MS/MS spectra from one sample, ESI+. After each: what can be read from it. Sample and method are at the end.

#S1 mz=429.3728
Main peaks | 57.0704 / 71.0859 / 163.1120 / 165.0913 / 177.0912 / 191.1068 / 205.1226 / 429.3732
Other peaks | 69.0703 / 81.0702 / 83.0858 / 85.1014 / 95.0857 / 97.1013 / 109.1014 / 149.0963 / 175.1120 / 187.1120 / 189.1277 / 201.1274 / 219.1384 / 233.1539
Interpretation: Ion formula C29H49O2+; adduct and structure open. Class: Prenol lipids. RT = 480 s.
Peaks:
429.3732: C29H49O2+ precursor
219.1384: C14H19O2+
205.1226: C13H17O2+
191.1068: C12H15O2+
177.0912: C11H13O2+
175.1120: C12H15O+
165.0913: C10H13O2+
163.1120: C11H15O+
149.0963: C10H13O+
95.0857: C7H11+
85.1014: C6H13+
81.0702: C6H9+
71.0859: C5H11+
57.0704: C4H9+

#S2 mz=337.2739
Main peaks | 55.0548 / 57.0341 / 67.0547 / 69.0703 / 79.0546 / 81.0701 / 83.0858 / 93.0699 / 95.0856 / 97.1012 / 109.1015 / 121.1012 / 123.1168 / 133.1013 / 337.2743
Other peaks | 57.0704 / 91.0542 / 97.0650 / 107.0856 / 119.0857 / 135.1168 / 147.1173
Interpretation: Ion formula C21H37O3+; adduct and structure open. Possibly formed in the source. RT = 482 s.
Peaks:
337.2743: C21H37O3+ precursor
147.1173: C11H15+
135.1168: C10H15+
133.1013: C10H13+
123.1168: C9H15+
121.1012: C9H13+
119.0857: C9H11+
109.1015: C8H13+
107.0856: C8H11+
97.1012: C7H13+
97.0650: C6H9O+
95.0856: C7H11+
93.0699: C7H9+
91.0542: C7H7+
83.0858: C6H11+
81.0701: C6H9+
79.0546: C6H7+
69.0703: C5H9+
67.0547: C5H7+
57.0704: C4H9+
57.0341: C3H5O+
55.0548: C4H7+

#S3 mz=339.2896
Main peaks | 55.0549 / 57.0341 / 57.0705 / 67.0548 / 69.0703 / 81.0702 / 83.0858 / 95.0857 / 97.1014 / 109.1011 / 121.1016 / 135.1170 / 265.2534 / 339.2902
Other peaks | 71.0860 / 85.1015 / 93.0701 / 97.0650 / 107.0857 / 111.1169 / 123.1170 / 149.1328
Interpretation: Ion C21H39O3+, likely [M+H-H2O]+ of C21H40O4; structure open. Class: Glycerolipids. RT = 489 s.
Peaks:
339.2902: C21H39O3+ precursor
265.2534: C18H33O+ (loss of C3H6O2)
149.1328: C11H17+
135.1170: C10H15+
123.1170: C9H15+
121.1016: C9H13+
111.1169: C8H15+
109.1011: C8H13+
107.0857: C8H11+
97.1014: C7H13+
97.0650: C6H9O+
95.0857: C7H11+
93.0701: C7H9+
85.1015: C6H13+
83.0858: C6H11+
81.0702: C6H9+
71.0860: C5H11+
69.0703: C5H9+
67.0548: C5H7+
57.0705: C4H9+
57.0341: C3H5O+
55.0549: C4H7+

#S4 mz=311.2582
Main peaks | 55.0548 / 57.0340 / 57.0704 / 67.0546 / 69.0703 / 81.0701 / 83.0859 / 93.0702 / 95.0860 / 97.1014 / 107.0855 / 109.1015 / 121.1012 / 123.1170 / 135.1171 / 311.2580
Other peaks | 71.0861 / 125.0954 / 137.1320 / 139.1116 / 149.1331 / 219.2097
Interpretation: Ion formula C19H35O3+; adduct and structure open. Class: Glycerolipids. RT = 491 s.
Peaks:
311.2580: C19H35O3+ precursor
149.1331: C11H17+
139.1116: C9H15O+
137.1320: C10H17+
135.1171: C10H15+
125.0954: C8H13O+
123.1170: C9H15+
121.1012: C9H13+
109.1015: C8H13+
107.0855: C8H11+
97.1014: C7H13+
95.0860: C7H11+
93.0702: C7H9+
83.0859: C6H11+
81.0701: C6H9+
71.0861: C5H11+
69.0703: C5H9+
67.0546: C5H7+
57.0704: C4H9+
57.0340: C3H5O+
55.0548: C4H7+

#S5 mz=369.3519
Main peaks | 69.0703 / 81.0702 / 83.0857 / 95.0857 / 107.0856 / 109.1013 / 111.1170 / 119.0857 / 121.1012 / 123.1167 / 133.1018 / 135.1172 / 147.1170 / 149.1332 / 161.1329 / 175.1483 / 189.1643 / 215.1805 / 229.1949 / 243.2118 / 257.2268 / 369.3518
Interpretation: Ion formula C27H45+; adduct and structure open. Class: Steroids and steroid derivatives. RT = 492 s.
Peaks:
369.3518: C27H45+ precursor
257.2268: C19H29+
243.2118: C18H27+
229.1949: C17H25+
215.1805: C16H23+
189.1643: C14H21+
175.1483: C13H19+
161.1329: C12H17+
149.1332: C11H17+
147.1170: C11H15+
135.1172: C10H15+
133.1018: C10H13+
123.1167: C9H15+
121.1012: C9H13+
119.0857: C9H11+
111.1170: C8H15+
109.1013: C8H13+
107.0856: C8H11+
95.0857: C7H11+
83.0857: C6H11+
81.0702: C6H9+
69.0703: C5H9+

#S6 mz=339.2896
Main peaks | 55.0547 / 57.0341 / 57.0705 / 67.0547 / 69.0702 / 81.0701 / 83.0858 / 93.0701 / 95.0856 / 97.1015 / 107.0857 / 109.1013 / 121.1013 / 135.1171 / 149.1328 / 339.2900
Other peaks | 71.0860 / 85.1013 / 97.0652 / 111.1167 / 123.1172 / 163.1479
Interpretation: Ion formula C21H39O3+; adduct and structure open. Class: Glycerolipids. RT = 513 s.
Peaks:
339.2900: C21H39O3+ precursor
163.1479: C12H19+
149.1328: C11H17+
135.1171: C10H15+
123.1172: C9H15+
121.1013: C9H13+
111.1167: C8H15+
109.1013: C8H13+
107.0857: C8H11+
97.1015: C7H13+
97.0652: C6H9O+
95.0856: C7H11+
93.0701: C7H9+
85.1013: C6H13+
83.0858: C6H11+
81.0701: C6H9+
71.0860: C5H11+
69.0702: C5H9+
67.0547: C5H7+
57.0705: C4H9+
57.0341: C3H5O+
55.0547: C4H7+

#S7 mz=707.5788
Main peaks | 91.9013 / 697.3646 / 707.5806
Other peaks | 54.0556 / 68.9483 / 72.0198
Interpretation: Unassigned. RT = 518 s

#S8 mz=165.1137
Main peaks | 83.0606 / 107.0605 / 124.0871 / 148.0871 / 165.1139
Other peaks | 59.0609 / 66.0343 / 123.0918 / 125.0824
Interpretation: Ion formula C8H13N4+; adduct and structure open. RT = 613 s.
Peaks:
165.1139: C8H13N4+ precursor
148.0871: C8H10N3+ (loss of NH3)
124.0871: C6H10N3+ (loss of C2H3N)
123.0918: C7H11N2+ (loss of CH2N2)
107.0605: C6H7N2+ (loss of C2H6N2)
83.0606: C4H7N2+ (loss of C4H6N2)
66.0343: C4H4N+ (loss of C4H9N3)
59.0609: C2H7N2+

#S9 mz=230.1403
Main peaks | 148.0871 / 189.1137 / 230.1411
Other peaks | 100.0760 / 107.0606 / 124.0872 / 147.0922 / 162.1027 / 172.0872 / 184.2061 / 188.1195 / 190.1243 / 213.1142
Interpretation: Ion formula C12H16N5+; adduct and structure open. Class: Diazines. RT = 613 s.
Peaks:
230.1411: C12H16N5+ precursor
213.1142: C12H13N4+ (loss of NH3)
189.1137: C10H13N4+ (loss of C2H3N)
172.0872: C10H10N3+ (loss of C2H6N2)
148.0871: C8H10N3+ (loss of C4H6N2)
147.0922: C9H11N2+ (loss of C3H5N3)
124.0872: C6H10N3+
107.0606: C6H7N2+

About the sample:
Species: Homo sapiens
Instrument: Q Exactive
Study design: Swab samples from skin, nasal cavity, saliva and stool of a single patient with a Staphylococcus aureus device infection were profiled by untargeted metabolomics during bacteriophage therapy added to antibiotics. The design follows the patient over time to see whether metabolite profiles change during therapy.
Sample: clinical group: Staphylococcus aureus device infection; treatment: bacteriophage therapy with antibiotics; method: C18 reverse phase, positive ESI, Q Exactive; extract: ethanol-water (9:1); time: day 2; material: feces swab
Dataset: Bacteriophage
